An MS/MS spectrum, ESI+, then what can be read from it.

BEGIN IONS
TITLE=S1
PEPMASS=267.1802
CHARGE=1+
59.0500 999 C3H7O+
72.0818 63
103.0759 561 C5H11O2+ (loss of C7H16O4)
259.8353 68
END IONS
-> C12H27O6+; most likely C12H26O6 as [M+H]+. No structure assigned. (p = 0.91). Retention 10.5 min.
Chance of each structure for C12H26O6 [M+H]+: 2,5,8,11,14,17-Hexaoxaoctadecane, COCCOCCOCCOCCOCCOC: 0.30; not listed: 0.70

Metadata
Mass spectrometer: Q Exactive
Material: sewage sludge
Method: iterative inclusion list acquisition
Project: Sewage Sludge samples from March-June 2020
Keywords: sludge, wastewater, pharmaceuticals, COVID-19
